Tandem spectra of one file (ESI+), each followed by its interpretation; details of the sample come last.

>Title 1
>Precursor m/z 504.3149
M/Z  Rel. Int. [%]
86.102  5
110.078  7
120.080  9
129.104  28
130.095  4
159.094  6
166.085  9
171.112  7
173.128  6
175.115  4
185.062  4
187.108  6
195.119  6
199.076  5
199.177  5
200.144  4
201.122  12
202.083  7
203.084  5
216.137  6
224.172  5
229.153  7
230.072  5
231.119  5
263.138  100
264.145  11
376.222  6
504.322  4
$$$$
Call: No confident match or formula. Elutes at 3.5 min.

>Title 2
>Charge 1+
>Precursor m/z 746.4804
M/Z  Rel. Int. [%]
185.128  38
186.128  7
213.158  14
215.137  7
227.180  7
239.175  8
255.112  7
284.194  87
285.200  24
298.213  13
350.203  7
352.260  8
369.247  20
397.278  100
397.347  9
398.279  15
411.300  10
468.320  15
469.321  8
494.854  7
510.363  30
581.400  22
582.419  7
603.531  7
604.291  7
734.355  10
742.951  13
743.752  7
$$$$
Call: Likely formula C38H63N7O8 ([M+H]+, ion C38H64N7O8+). Elutes at 4.6 min.
Peak formulas, by exact mass: 411.300 C26H39N2O2+; 397.347 C28H45O+; 350.203 C13H28N5O6+; 255.112 C15H15N2O2+; 239.175 C13H23N2O2+; 227.180 C17H23+; 186.128 C13H16N+; 185.128 C9H17N2O2+

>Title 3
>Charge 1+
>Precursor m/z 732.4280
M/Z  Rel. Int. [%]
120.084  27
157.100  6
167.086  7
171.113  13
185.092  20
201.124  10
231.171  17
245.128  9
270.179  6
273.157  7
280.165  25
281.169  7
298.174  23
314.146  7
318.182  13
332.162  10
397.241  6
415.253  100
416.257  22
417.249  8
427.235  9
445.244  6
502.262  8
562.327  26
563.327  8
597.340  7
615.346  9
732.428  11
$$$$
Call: Likely formula C36H57N7O9 ([M+H]+, ion C36H58N7O9+). Elutes at 4.1 min.
Peak formulas, by exact mass: 732.428 C36H58N7O9+ precursor; 280.165 C14H22N3O3+; 270.179 C13H24N3O3+; 245.128 C14H17N2O2+; 231.171 C11H23N2O3+; 201.124 C9H17N2O3+; 185.092 C8H13N2O3+; 171.113 C8H15N2O2+; 167.086 C13H11+; 157.100 C12H13+

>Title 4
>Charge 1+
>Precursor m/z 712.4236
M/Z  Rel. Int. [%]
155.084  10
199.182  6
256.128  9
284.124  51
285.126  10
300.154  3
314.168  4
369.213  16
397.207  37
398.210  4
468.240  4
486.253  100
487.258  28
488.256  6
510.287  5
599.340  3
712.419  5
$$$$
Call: Likely formula C33H57N7O10 ([M+H]+, ion C33H58N7O10+). Class: Carboxylic acids and derivatives. Elutes at 3.6 min.
Peak formulas, by exact mass: 712.419 C33H58N7O10+ precursor; 199.182 C11H23N2O+; 155.084 C12H11+

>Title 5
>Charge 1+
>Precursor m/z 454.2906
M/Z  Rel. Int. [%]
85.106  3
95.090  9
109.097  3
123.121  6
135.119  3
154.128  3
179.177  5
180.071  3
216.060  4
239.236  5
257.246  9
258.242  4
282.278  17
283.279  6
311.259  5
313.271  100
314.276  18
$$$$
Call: [M+H]+ of LPE 16:0, C21H44NO7P (rule-based lipid annotation). Branching and the place of the chain on the backbone are not determined. Elutes at 6.5 min.
Peak formulas, by exact mass: 313.271 C19H37O3+; 311.259 C19H35O3+; 282.278 C18H36NO+; 257.246 C16H33O2+; 239.236 C16H31O+; 179.177 C13H23+

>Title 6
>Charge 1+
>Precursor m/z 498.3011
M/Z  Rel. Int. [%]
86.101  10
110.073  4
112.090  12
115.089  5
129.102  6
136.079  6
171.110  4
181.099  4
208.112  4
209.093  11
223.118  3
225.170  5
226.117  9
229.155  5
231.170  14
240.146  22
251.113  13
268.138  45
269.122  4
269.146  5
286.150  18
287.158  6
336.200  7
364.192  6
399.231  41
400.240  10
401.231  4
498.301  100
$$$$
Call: Likely formula C22H39N7O6 ([M+H]+, ion C22H40N7O6+). Elutes at 3.1 min.
Chance of each structure for C22H39N7O6 [M+H]+: CC(C)CC(NC(=O)C(CCCNC(=N)N)NC(=O)C1CCC(=O)N1)C(=O)NC(C(=O)O)C(C)C (in silico) (0.12); CCC(C)C(NC(=O)C(CCCNC(=N)N)NC(=O)C1CCC(=O)N1)C(=O)NC(C(=O)O)C(C)C (in silico) (0.05); none of these (0.83)
Peak formulas, by exact mass: 498.301 C22H40N7O6+ precursor; 401.231 C20H29N6O3+; 400.240 C19H34N3O6+; 399.231 C17H31N6O5+; 364.192 C12H26N7O6+; 287.158 C13H23N2O5+; 286.150 C11H20N5O4+; 269.146 C8H21N4O6+; 268.138 C11H18N5O3+; 251.113 C11H15N4O3+; 231.170 C11H23N2O3+; 229.155 C11H21N2O3+; 226.117 C10H16N3O3+; 225.170 C11H21N4O+; 209.093 C10H13N2O3+; 208.112 C15H14N+; 129.102 C6H13N2O+

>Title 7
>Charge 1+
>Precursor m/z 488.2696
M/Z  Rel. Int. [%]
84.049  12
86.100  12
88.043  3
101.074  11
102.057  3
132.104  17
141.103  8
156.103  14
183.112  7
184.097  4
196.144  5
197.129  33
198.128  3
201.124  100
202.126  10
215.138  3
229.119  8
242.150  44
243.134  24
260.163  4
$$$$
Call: The ion is C21H38N5O8+. Elutes at 3.5 min.
Peak formulas, by exact mass: 260.163 C16H22NO2+; 243.134 C11H19N2O4+; 242.150 C11H20N3O3+; 229.119 C10H17N2O4+; 201.124 C9H17N2O3+; 197.129 C10H17N2O2+; 196.144 C10H18N3O+; 183.112 C9H15N2O2+; 156.103 C8H14NO2+; 141.103 C7H13N2O+

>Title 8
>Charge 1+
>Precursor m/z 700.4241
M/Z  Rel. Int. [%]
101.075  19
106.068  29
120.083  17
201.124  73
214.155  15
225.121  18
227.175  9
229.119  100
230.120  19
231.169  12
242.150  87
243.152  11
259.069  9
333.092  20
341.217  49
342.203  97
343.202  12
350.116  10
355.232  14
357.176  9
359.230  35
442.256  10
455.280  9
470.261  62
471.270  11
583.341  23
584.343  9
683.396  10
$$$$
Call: The ion is C32H58N7O10+. Elutes at 4.3 min.
Peak formulas, by exact mass: 683.396 C32H55N6O10+; 471.270 C23H39N2O8+; 470.261 C21H36N5O7+; 442.256 C21H36N3O7+; 242.150 C11H20N3O3+; 231.169 C11H23N2O3+; 227.175 C12H23N2O2+; 214.155 C10H20N3O2+; 201.124 C9H17N2O3+

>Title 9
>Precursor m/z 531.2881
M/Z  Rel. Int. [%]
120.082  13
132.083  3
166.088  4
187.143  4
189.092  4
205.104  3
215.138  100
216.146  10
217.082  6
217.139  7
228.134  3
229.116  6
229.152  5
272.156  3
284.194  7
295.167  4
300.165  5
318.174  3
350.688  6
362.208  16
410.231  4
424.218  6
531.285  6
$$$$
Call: No confident match or formula. Elutes at 3.7 min.

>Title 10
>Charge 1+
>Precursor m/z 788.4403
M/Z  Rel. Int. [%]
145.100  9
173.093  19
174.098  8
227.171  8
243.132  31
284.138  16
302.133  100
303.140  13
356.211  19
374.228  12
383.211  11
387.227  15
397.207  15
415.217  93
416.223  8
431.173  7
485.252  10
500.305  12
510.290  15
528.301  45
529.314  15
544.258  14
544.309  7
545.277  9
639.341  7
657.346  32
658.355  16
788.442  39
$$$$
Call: Likely formula C35H61N7O13 ([M+H]+, ion C35H62N7O13+). Elutes at 4.0 min.
Peak formulas, by exact mass: 788.442 C35H62N7O13+ precursor; 284.138 C16H18N3O2+; 145.100 C11H13+

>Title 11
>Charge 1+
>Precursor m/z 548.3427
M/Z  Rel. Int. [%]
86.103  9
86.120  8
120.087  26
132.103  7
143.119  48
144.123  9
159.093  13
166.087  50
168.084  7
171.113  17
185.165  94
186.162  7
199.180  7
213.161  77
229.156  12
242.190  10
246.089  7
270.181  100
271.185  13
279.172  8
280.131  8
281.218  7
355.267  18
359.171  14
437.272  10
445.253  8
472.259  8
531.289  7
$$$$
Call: Likely formula C28H45N5O6 ([M+H]+, ion C28H46N5O6+). Elutes at 4.2 min.
Peak formulas, by exact mass: 437.272 C22H37N4O5+; 359.171 C18H23N4O4+; 355.267 C18H35N4O3+; 281.218 C11H29N4O4+; 280.131 C18H18NO2+; 270.181 C13H24N3O3+; 242.190 C17H24N+; 213.161 C11H21N2O2+; 199.180 C11H23N2O+; 185.165 C10H21N2O+; 171.113 C8H15N2O2+; 166.087 C9H12NO2+

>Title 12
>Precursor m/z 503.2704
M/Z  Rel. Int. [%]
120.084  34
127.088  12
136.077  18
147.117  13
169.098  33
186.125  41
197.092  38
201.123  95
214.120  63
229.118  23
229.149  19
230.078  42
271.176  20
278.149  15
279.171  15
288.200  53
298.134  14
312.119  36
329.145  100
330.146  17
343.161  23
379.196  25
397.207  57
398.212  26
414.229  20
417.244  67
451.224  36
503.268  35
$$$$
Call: Not annotated. Elutes at 3.9 min.

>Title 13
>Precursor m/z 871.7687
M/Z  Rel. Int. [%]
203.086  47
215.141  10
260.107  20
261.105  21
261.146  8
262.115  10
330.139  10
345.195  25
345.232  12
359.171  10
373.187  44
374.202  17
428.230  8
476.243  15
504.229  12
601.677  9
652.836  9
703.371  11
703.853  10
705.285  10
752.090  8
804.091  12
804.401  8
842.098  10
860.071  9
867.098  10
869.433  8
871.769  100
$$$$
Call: No annotation. Elutes at 5.4 min.

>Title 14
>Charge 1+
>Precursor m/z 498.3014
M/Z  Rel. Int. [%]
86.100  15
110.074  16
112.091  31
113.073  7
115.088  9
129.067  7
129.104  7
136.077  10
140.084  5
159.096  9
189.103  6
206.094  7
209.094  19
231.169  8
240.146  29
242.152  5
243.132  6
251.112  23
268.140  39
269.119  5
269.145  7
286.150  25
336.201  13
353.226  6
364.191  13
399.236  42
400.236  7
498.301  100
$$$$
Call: Likely formula C22H39N7O6 ([M+H]+, ion C22H40N7O6+). Elutes at 3.0 min.
Chance of each structure for C22H39N7O6 [M+H]+: CC(C)CC(NC(=O)C(CCCNC(=N)N)NC(=O)C1CCC(=O)N1)C(=O)NC(C(=O)O)C(C)C (in silico) (0.12); CCC(C)C(NC(=O)C(CCCNC(=N)N)NC(=O)C1CCC(=O)N1)C(=O)NC(C(=O)O)C(C)C (in silico) (0.05); none of these (0.83)
Peak formulas, by exact mass: 498.301 C22H40N7O6+ precursor; 400.236 C21H30N5O3+; 399.236 C17H31N6O5+; 364.191 C12H26N7O6+; 286.150 C11H20N5O4+; 269.119 C6H17N6O6+; 268.140 C11H18N5O3+; 251.112 C11H15N4O3+; 243.132 C11H19N2O4+; 231.169 C11H23N2O3+; 206.094 C15H12N+; 189.103 C11H13N2O+; 129.067 C5H9N2O2+

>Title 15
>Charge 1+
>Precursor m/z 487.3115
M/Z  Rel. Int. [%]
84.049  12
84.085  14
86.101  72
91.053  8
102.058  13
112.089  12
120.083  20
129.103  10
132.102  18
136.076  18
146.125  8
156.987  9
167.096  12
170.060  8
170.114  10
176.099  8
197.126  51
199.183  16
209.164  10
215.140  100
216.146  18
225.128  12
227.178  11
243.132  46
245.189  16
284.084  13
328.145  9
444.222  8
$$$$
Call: Likely formula C23H42N4O7 ([M+H]+, ion C23H43N4O7+). Elutes at 3.9 min.
Peak formulas, by exact mass: 245.189 C17H25O+; 243.132 C11H19N2O4+; 227.178 C17H23+; 225.128 C16H17O+; 215.140 C10H19N2O3+; 209.164 C12H21N2O+; 197.126 C5H17N4O4+; 170.060 C11H8NO+; 156.987 C4HN2O5+; 136.076 C8H10NO+; 132.102 C6H14NO2+; 129.103 C6H13N2O+; 91.053 C7H7+

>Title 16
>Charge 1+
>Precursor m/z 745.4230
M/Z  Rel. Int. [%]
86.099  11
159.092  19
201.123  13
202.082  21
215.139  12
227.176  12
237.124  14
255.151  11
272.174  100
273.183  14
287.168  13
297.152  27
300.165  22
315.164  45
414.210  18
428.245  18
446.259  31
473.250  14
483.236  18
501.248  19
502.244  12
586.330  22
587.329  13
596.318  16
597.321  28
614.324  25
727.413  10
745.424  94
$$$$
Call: Likely formula C36H56N8O9 ([M+H]+, ion C36H57N8O9+). Elutes at 4.2 min.
Peak formulas, by exact mass: 745.424 C36H57N8O9+ precursor; 727.413 C36H55N8O8+; 614.324 C30H44N7O7+; 287.168 C7H23N6O6+; 272.174 C16H22N3O+; 237.124 C12H17N2O3+; 227.176 C12H23N2O2+; 215.139 C10H19N2O3+; 201.123 C9H17N2O3+; 159.092 C10H11N2+

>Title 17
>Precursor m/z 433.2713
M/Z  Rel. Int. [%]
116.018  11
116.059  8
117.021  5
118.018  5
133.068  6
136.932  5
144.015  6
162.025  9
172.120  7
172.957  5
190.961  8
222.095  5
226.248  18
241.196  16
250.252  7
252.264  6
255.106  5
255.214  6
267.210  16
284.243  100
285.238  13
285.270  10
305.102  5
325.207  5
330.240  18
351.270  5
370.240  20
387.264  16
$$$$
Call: No confident match or formula. Elutes at 6.5 min.

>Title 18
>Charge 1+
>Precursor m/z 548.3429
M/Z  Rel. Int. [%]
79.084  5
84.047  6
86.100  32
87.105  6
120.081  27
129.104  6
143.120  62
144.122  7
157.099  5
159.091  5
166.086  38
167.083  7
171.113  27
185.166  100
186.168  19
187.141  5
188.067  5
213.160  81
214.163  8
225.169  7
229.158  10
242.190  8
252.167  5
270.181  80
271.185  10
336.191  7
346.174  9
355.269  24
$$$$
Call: Likely formula C28H45N5O6 ([M+H]+, ion C28H46N5O6+). Elutes at 4.2 min.
Peak formulas, by exact mass: 355.269 C18H35N4O3+; 336.191 C17H26N3O4+; 270.181 C13H24N3O3+; 252.167 C8H22N5O4+; 242.190 C17H24N+; 229.158 C16H21O+; 225.169 C11H21N4O+; 213.160 C11H21N2O2+; 188.067 C6H10N3O4+; 185.166 C10H21N2O+; 171.113 C8H15N2O2+; 167.083 C8H11N2O2+; 166.086 C9H12NO2+; 159.091 C10H11N2+; 157.099 C12H13+; 120.081 C8H10N+

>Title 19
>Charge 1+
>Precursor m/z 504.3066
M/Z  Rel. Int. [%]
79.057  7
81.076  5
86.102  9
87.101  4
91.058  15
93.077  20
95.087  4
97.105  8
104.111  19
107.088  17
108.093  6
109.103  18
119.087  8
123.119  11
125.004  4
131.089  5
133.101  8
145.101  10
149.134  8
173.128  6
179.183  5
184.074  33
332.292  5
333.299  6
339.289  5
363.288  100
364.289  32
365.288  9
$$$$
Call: The ion is C25H47NO7P+. Elutes at 6.6 min.
Peak formulas, by exact mass: 363.288 C23H39O3+; 339.289 C21H39O3+; 333.299 C19H41O4+; 332.292 C22H38NO+; 149.134 C11H17+; 145.101 C11H13+; 133.101 C10H13+; 95.087 C7H11+

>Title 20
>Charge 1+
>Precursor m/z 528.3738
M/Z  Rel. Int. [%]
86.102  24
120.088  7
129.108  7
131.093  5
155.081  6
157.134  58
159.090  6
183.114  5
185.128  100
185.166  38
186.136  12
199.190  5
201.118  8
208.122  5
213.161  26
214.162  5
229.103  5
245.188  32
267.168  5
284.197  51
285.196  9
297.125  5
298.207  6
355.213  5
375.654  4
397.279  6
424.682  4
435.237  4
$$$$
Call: Likely formula C26H49N5O6 ([M+H]+, ion C26H50N5O6+). Elutes at 4.2 min.
Peak formulas, by exact mass: 397.279 C20H37N4O4+; 355.213 C19H31O6+; 298.207 C10H28N5O5+; 285.196 C18H25N2O+; 284.197 C14H26N3O3+; 229.103 C18H13+; 213.161 C11H21N2O2+; 199.190 C10H23N4+; 185.166 C10H21N2O+; 185.128 C9H17N2O2+; 183.114 C9H15N2O2+; 159.090 C10H11N2+; 157.134 C8H17N2O+; 155.081 C7H11N2O2+; 131.093 C4H11N4O+

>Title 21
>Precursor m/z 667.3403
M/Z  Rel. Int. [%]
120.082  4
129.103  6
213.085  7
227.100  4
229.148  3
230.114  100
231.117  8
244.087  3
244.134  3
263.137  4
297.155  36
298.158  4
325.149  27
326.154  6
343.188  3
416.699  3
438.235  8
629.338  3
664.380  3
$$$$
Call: Unassigned. Elutes at 3.2 min.

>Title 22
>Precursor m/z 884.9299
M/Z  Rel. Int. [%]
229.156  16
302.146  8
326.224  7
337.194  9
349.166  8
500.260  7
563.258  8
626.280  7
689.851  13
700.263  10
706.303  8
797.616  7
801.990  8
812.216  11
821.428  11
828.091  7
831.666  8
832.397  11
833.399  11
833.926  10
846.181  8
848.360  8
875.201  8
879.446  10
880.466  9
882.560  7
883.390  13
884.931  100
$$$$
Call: Unknown. Elutes at 4.6 min.

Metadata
Sample origin: Homo sapiens
Mass spectrometer: maXis
This injection: material: sputum; clinical group: cystic fibrosis; method: Bruker maXis Impact II, C18 reversed-phase LC-MS/MS; extract: ethyl acetate and methanol
Study: Longitudinal CF Sputum Samples
MassIVE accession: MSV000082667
